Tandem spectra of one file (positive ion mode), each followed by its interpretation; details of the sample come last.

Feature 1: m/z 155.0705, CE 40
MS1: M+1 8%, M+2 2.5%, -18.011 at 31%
95.0496 (999, C6H7O+), 123.0442 (914, C7H7O2+), 106.9439 (477), 140.0468 (339, C7H8O3+•), 108.9595 (335), 155.0704 (248, precursor), 93.9362 (166), 127.0392 (156, C6H7O3+), 60.9388 (147), 53.0394 (118, C4H5+)
Interpretation: C8H11O3+; most likely C8H10O3 as [M+H]+. No structure assigned. Confidence 0.99. tR 56 s.

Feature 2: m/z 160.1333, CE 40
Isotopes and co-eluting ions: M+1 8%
160.1331 (999, precursor), 60.0815 (201, C3H10N+), 58.0659 (76, C3H8N+), 59.0737 (71), 59.0499 (21, C3H7O+), 84.9601 (11), 55.0550 (9, C4H7+)
Interpretation: Composition C8H18NO2+; not identified further. Confidence 1.00. tR 98 s.

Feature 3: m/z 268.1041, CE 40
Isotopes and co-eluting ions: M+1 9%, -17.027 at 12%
136.0617 (999, C5H6N5+ protonated adenine), 268.1048 (133, precursor)
Interpretation: Adenosine, Nc1ncnc2c1ncn2C1OC(CO)C(O)C1O; C10H13N5O4, [M+H]+. No standard was run. Class: Purine nucleosides. Confidence 0.91. tR 115 s.
Ranked candidates for C10H13N5O4 [M+H]+: Adenosine, Nc1ncnc2c1ncn2C1OC(CO)C(O)C1O 0.91; something else 0.09

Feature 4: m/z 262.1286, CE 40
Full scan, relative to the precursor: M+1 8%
118.0864 (999, C5H12NO2+), 146.0924 (308), 262.1294 (180, precursor), 216.1229 (92, C10H18NO4+), 244.1181 (75, C11H18NO5+), 72.0814 (50, C4H10N+), 84.0813 (42, C5H10N+)
Interpretation: Composition C11H20NO6+; not identified further. Class: Carboxylic acids and derivatives. Confidence 0.99. tR 107 s.
Ranked candidates for C11H21NO7 [M+H-H2O]+: CC(C)C(NCC(=O)C(O)C(O)C(O)CO)C(=O)O 0.07; Fructosyl valine, CC(C)C(NC1(CO)OC(CO)C(O)C1O)C(=O)O 0.06; N-(1-Deoxy-1-fructosyl)valine, CC(C)C(NCC1(O)OC(CO)C(O)C1O)C(=O)O 0.05; something else 0.82

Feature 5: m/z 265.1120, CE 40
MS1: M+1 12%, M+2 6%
122.0714 (999, C6H8N3+), 144.0478 (270, C6H10NOS+), 81.0453 (85, C4H5N2+), 265.1118 (64, precursor)
Interpretation: Composition C12H17N4OS+; not identified further. Class: Diazines. Confidence 1.00. tR 104 s.

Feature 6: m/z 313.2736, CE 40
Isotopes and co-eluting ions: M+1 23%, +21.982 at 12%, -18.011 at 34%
313.2743 (999, precursor), 57.0705 (306, C4H9+), 71.0861 (225, C5H11+), 300.9612 (152), 95.0858 (134, C7H11+), 57.0343 (108, C3H5O+), 85.1014 (108, C6H13+), 56.9655 (103), 181.0489 (92), 208.8847 (84)
Interpretation: Composition C19H37O3+; not identified further. Confidence 0.94. tR 59 s.

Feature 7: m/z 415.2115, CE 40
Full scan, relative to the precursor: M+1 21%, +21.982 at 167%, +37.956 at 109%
119.0858 (999, C9H11+), 217.7656 (414), 300.9742 (90), 73.0473 (47)
Interpretation: Composition C24H31O6+; not identified further. Confidence 0.92. tR 54 s.
Ranked candidates: Schizandrin, COc1cc2c(c(OC)c1OC)-c1c(cc(OC)c(OC)c1OC)CC(C)(O)C(C)C2 as [M+H-H2O]+ 0.30; Dimethyldibenzylidene sorbitol, Cc1ccc(C2OC3COC(c4ccc(C)c(C)c4)OC3C(C(O)CO)O2)cc1C as [M+H]+ 0.13; CCc1ccc(C2OC3COC(c4ccc(CC)cc4)OC3C(C(O)CO)O2)cc1 as [M+H]+ 0.05; something else 0.52

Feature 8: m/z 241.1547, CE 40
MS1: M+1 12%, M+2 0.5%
241.1543 (999, precursor), 58.0658 (80, C3H8N+), 196.0969 (43, C10H14NO3+), 84.0812 (42, C5H10N+), 128.1070 (26, C7H14NO+), 70.0657 (11, C4H8N+), 144.1018 (10, C7H14NO2+), 183.9126 (8), 168.1015 (7, C9H14NO2+), 98.0969 (7, C6H12N+)
Interpretation: Composition C12H21N2O3+; not identified further. Class: Carboxylic acids and derivatives. Confidence 1.00. tR 106 s.
Ranked candidates: N,N-dimethyl-prolyl-proline, C[N+]1(C)CCCC1C(=O)N1CCCC1C(=O)O as [M]+ 0.30; CN(C)CCC=CC(=O)N1CCCC1C(=O)O as [M+H]+ (in silico) 0.03; something else 0.67

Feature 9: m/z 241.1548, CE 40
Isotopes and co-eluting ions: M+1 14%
241.1544 (999, precursor), 58.0659 (75, C3H8N+), 84.0813 (42, C5H10N+), 196.0972 (41, C10H14NO3+), 128.1073 (26, C7H14NO+), 217.0133 (12), 70.0658 (12, C4H8N+), 97.0290 (9, C5H5O2+), 98.0968 (8, C6H12N+), 168.1021 (7, C9H14NO2+)
Interpretation: Composition C12H21N2O3+; not identified further. Class: Carboxylic acids and derivatives. Confidence 1.00. tR 96 s.
Ranked candidates: N,N-dimethyl-prolyl-proline, C[N+]1(C)CCCC1C(=O)N1CCCC1C(=O)O as [M]+ 0.30; CN(C)CCC=CC(=O)N1CCCC1C(=O)O as [M+H]+ (in silico) 0.03; something else 0.67

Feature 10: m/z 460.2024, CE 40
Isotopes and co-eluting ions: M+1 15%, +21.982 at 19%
118.0865 (999, C5H12NO2+), 72.0814 (805, C4H10N+), 216.8784 (82), 216.8517 (58), 55.0550 (44, C4H7+)
Interpretation: Best ion formula, uncertain: C17H34NO13+. Another ion of the same compound would help confirm this. Confidence 0.53. tR 96 s.

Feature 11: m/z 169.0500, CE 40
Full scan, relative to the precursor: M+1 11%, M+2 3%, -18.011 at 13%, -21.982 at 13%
141.0544 (999, C7H9O3+), 169.0494 (730, precursor), 109.0286 (304, C6H5O2+), 126.0312 (283, C6H6O3+•), 106.9438 (185), 108.9594 (162), 111.0079 (143, C5H3O3+), 111.0443 (106, C6H7O2+), 81.0340 (94, C5H5O+), 93.9362 (73)
Interpretation: Composition C8H9O4+; not identified further. Confidence 1.00. tR 58 s.

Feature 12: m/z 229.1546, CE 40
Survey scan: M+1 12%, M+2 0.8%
229.1545 (999, precursor), 142.0863 (236, C7H12NO2+), 70.0658 (150, C4H8N+), 60.0815 (36, C3H10N+), 58.0659 (26, C3H8N+), 114.0552 (24, C5H8NO2+), 124.0759 (24, C7H10NO+), 114.0914 (11, C6H12NO+), 170.0816 (10, C8H12NO3+)
Interpretation: Composition C11H21N2O3+; not identified further. Class: Carboxylic acids and derivatives. Confidence 0.99. tR 106 s.

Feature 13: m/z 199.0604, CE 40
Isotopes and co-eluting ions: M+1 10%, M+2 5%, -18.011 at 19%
140.0467 (999, C7H8O3+•), 155.0703 (269, C8H11O3+), 95.0496 (212, C6H7O+), 123.0443 (146, C7H7O2+), 125.0235 (89, C6H5O3+), 74.0970 (61), 181.0496 (59, C9H9O4+), 159.0131 (56), 199.0618 (49, precursor)
Interpretation: Syringic acid, C9H10O5, [M+H]+, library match (level 2). SMILES COc1cc(C(=O)O)cc(OC)c1O A positional isomer or stereoisomer could give the same spectrum. tR 71 s.

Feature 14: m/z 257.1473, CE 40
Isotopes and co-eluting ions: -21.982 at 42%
140.0682 (999, C5H11NNaO2+), 104.1073 (353, C5H14NO+), 257.1482 (159, precursor), 216.2484 (141), 125.0000 (95), 74.0972 (87, C4H12N+), 86.0968 (78, C5H12N+), 184.0738 (48), 57.0707 (44, C4H9+)
Interpretation: Composition C10H22N2NaO4+; not identified further. Class: Carboxylic acids and derivatives. Confidence 0.93. tR 115 s.

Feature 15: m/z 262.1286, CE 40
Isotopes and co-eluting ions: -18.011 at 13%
118.0864 (999, C5H12NO2+), 146.0924 (329), 262.1293 (175, precursor), 216.1233 (94, C10H18NO4+), 244.1179 (70, C11H18NO5+), 72.0815 (66, C4H10N+), 84.0814 (49, C5H10N+)
Interpretation: Composition C11H20NO6+; not identified further. Class: Carboxylic acids and derivatives. Confidence 0.99. tR 97 s.
Ranked candidates for C11H21NO7 [M+H-H2O]+: CC(C)C(NCC(=O)C(O)C(O)C(O)CO)C(=O)O 0.07; Fructosyl valine, CC(C)C(NC1(CO)OC(CO)C(O)C1O)C(=O)O 0.06; N-(1-Deoxy-1-fructosyl)valine, CC(C)C(NCC1(O)OC(CO)C(O)C1O)C(=O)O 0.05; something else 0.82

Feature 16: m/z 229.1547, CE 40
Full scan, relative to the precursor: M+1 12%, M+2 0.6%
229.1546 (999, precursor), 142.0863 (254, C7H12NO2+), 70.0658 (168, C4H8N+), 60.0815 (40, C3H10N+), 58.0659 (30, C3H8N+), 114.0552 (28, C5H8NO2+), 124.0758 (27, C7H10NO+), 170.0816 (13, C8H12NO3+), 114.0915 (13, C6H12NO+)
Interpretation: Composition C11H21N2O3+; not identified further. Class: Carboxylic acids and derivatives. Confidence 0.99. tR 117 s.

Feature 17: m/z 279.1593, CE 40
149.0235 (999, C8H5O3+), 81.0706 (235, C6H9+), 84.9603 (216), 67.0549 (211, C5H7+), 95.0860 (202, C7H11+), 72.9378 (164), 208.8844 (158), 248.9007 (157), 206.8893 (144), 57.0707 (143, C4H9+)
Interpretation: Composition C16H23O4+; not identified further. Confidence 0.99. tR 49 s.
Ranked candidates for C16H22O4 [M+H]+: Dibutyl phthalate, CCCCOC(=O)c1ccccc1C(=O)OCCCC 0.34; Diisobutyl phthalate, CC(C)COC(=O)c1ccccc1C(=O)OCC(C)C 0.05; something else 0.61

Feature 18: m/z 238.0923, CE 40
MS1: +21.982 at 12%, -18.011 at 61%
220.0817 (999, C8H14NO6+), 160.0604 (457, C6H10NO4+), 238.0923 (328, precursor), 196.0819 (311, C6H14NO6+), 210.9543 (309), 120.9596 (222), 142.0497 (219, C6H8NO3+), 132.0654 (211, C5H10NO3+), 202.0718 (207, C8H12NO5+), 209.9594 (193)
Interpretation: C8H16NO7+; most likely C8H15NO7 as [M+H]+. No structure assigned. Confidence 0.99. tR 105 s.
Ranked candidates for C8H15NO7 [M+H]+: N-acetyl-glucosaminic acid, CC(=O)NC(C(=O)O)C(O)C(O)C(O)CO 0.27; acetyl (2R,3R,4S)-2-amino-3,4,5,6-tetrahydroxyhexanoate, CC(=O)OC(=O)C(N)C(O)C(O)C(O)CO 0.09; CC(=O)OOC(C(N)C=O)C(O)C(O)CO 0.06; CC(=O)ONC(CO)C(=O)C(O)C(O)CO 0.04; something else 0.54

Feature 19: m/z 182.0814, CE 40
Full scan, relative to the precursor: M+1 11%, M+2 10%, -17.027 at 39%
136.0757 (999, C8H10NO+), 165.0547 (467, C9H9O3+), 123.0443 (412, C7H7O2+), 119.0494 (290, C8H7O+), 105.9352 (199), 91.0547 (175, C7H7+), 147.0441 (152, C9H7O2+), 149.9611 (144), 182.0814 (82, precursor), 55.9352 (78)
Interpretation: Composition C9H12NO3+; not identified further. Class: Carboxylic acids and derivatives. Confidence 1.00. tR 102 s.

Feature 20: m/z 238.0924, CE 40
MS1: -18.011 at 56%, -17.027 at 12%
220.0819 (999, C8H14NO6+), 196.0818 (809, C6H14NO6+), 132.0654 (547, C5H10NO3+), 160.0605 (458, C6H10NO4+), 114.0554 (450, C5H8NO2+), 216.9349 (448), 142.0498 (440, C6H8NO3+), 210.9541 (378), 60.0451 (323, C2H6NO+), 178.0711 (278, C6H12NO5+)
Interpretation: C8H16NO7+; most likely C8H15NO7 as [M+H]+. No structure assigned. Confidence 0.98. tR 95 s.
Ranked candidates for C8H15NO7 [M+H]+: N-acetyl-glucosaminic acid, CC(=O)NC(C(=O)O)C(O)C(O)C(O)CO 0.27; acetyl (2R,3R,4S)-2-amino-3,4,5,6-tetrahydroxyhexanoate, CC(=O)OC(=O)C(N)C(O)C(O)C(O)CO 0.09; CC(=O)OOC(C(N)C=O)C(O)C(O)CO 0.06; CC(=O)ONC(CO)C(=O)C(O)C(O)CO 0.04; something else 0.54

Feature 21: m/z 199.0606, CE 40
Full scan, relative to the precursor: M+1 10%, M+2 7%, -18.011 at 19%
140.0467 (999, C7H8O3+•), 155.0704 (276, C8H11O3+), 95.0496 (191, C6H7O+), 123.0443 (145, C7H7O2+), 159.0132 (105), 125.0236 (87, C6H5O3+), 74.0971 (77), 199.0602 (60, precursor), 181.0497 (55, C9H9O4+), 184.9698 (54)
Interpretation: Putatively Syringic acid (C9H10O5, [M+H]+): COc1cc(C(=O)O)cc(OC)c1O. tR 50 s.

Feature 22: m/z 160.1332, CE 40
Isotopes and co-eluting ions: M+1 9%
160.1330 (999, precursor), 60.0815 (209, C3H10N+), 58.0659 (82, C3H8N+), 59.0737 (67), 59.0498 (21, C3H7O+), 84.9602 (16), 55.0549 (10, C4H7+), 118.0654 (9), 114.0553 (9)
Interpretation: Composition C8H18NO2+; not identified further. Confidence 1.00. tR 109 s.

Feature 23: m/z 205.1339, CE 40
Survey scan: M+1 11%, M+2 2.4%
205.1333 (999, precursor), 58.0658 (249, C3H8N+), 177.9567 (12)
Interpretation: C12H17N2O+; most likely C12H16N2O as [M+H]+. No structure assigned. Confidence 0.93. tR 55 s.
Ranked candidates for C12H16N2O [M+H]+: N-Methylcytisine, CN1CC2CC(C1)c1cccc(=O)n1C2 0.49; something else 0.51

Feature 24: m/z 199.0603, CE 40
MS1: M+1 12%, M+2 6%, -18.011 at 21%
140.0465 (999, C7H8O3+•), 155.0702 (264, C8H11O3+), 95.0495 (194, C6H7O+), 123.0441 (156, C7H7O2+), 125.0234 (89, C6H5O3+), 74.0970 (88), 159.0128 (86), 199.0603 (68, precursor), 181.0493 (66, C9H9O4+)
Interpretation: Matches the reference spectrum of Syringic acid. Formula C9H10O5, ion [M+H]+, structure COc1cc(C(=O)O)cc(OC)c1O. Regioisomers cannot be ruled out by MS2. tR 106 s.

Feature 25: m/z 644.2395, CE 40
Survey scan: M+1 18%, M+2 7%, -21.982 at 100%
85.0290 (999, C4H5O2+), 145.0495 (628, C6H9O4+), 163.0603 (529, C6H11O5+), 97.0290 (376, C5H5O2+), 127.0394 (319, C6H7O3+), 141.0545 (312, C7H9O3+), 109.0284 (275, C6H5O2+), 140.0677 (203), 69.0343 (153, C4H5O+), 325.1129 (119, C12H21O10+)
Interpretation: C25H42NO18+; most likely C25H38O18 as [M+NH4]+. No structure assigned. Confidence 0.97. tR 95 s.
Ranked candidates for C25H38O18 [M+NH4]+: COc1cc(O)ccc1OC1OC(COC2OC(COC3OC(CO)C(O)C(O)C3O)C(O)C(O)C2O)C(O)C(O)C1O 0.07; COc1cc(OC2OC(COC3OC(COC4OC(CO)C(O)C(O)C4O)C(O)C(O)C3O)C(O)C(O)C2O)ccc1O 0.07; COc1ccc(OC2OC(COC3OC(COC4OC(CO)C(O)C(O)C4O)C(O)C(O)C3O)C(O)C(O)C2O)cc1O 0.06; something else 0.80

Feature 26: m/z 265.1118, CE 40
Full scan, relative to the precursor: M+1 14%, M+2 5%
122.0713 (999, C6H8N3+), 144.0478 (281, C6H10NOS+), 81.0453 (83, C4H5N2+), 265.1119 (49, precursor), 248.1129 (44)
Interpretation: Composition C12H17N4OS+; not identified further. Class: Diazines. Confidence 1.00. tR 93 s.

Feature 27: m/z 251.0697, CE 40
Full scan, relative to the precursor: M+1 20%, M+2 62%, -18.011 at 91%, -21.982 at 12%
84.0448 (999, C4H6NO+), 122.0271 (835, C3H8NO2S+), 251.0689 (381, precursor), 130.0499 (354, C5H8NO3+), 136.0615 (320), 217.8345 (146), 142.0322 (145, C6H8NOS+), 188.0378 (140, C7H10NO3S+), 234.0432 (123, C8H12NO5S+), 217.8078 (113)
Interpretation: Level 3: C8H14N2O5S | [M+H]+ | gamma-Glutamylcysteine or isomer | O=C(O)C(N)CCC(=O)NC(CS)C(=O)O. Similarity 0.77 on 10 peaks. tR 108 s.

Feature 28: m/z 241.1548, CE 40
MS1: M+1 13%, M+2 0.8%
241.1542 (999, precursor), 58.0658 (77, C3H8N+), 84.0812 (45, C5H10N+), 196.0969 (43, C10H14NO3+), 128.1070 (29, C7H14NO+), 183.9122 (12), 144.1017 (10, C7H14NO2+), 70.0658 (10, C4H8N+), 168.1022 (8, C9H14NO2+), 218.8660 (8)
Interpretation: Composition C12H21N2O3+; not identified further. Class: Carboxylic acids and derivatives. Confidence 1.00. tR 117 s.
Ranked candidates: N,N-dimethyl-prolyl-proline, C[N+]1(C)CCCC1C(=O)N1CCCC1C(=O)O as [M]+ 0.30; CN(C)CCC=CC(=O)N1CCCC1C(=O)O as [M+H]+ (in silico) 0.03; something else 0.67

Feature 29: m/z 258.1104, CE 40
104.1073 (999, C5H14NO+), 258.1103 (433, precursor), 125.0000 (252, C2H6O4P+), 86.0970 (150, C5H12N+), 184.0735 (140, C5H15NO4P+), 85.0289 (124, C4H5O2+), 177.0235 (104), 191.0390 (82), 232.9971 (82), 97.0288 (76, C5H5O2+)
Interpretation: Composition C8H21NO6P+; not identified further. Class: Glycerophospholipids. Confidence 0.99. tR 99 s.

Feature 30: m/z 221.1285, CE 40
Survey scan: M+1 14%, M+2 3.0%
221.1286 (999, precursor), 58.0659 (277, C3H8N+), 104.1074 (126), 160.0759 (26, C10H10NO+), 148.0760 (19, C9H10NO+), 74.0608 (14, C3H8NO+), 176.0704 (12, C10H10NO2+)
Interpretation: Composition C12H17N2O2+; not identified further. Confidence 0.94. tR 111 s.

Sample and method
Organism: Triticum aestivum
MS platform: Thermo Q Exactive HF-X Orbitrap
Material: grain
Strain: Zhoumai 22
Method: positive polarity, C18
Extract: 80% methanol
This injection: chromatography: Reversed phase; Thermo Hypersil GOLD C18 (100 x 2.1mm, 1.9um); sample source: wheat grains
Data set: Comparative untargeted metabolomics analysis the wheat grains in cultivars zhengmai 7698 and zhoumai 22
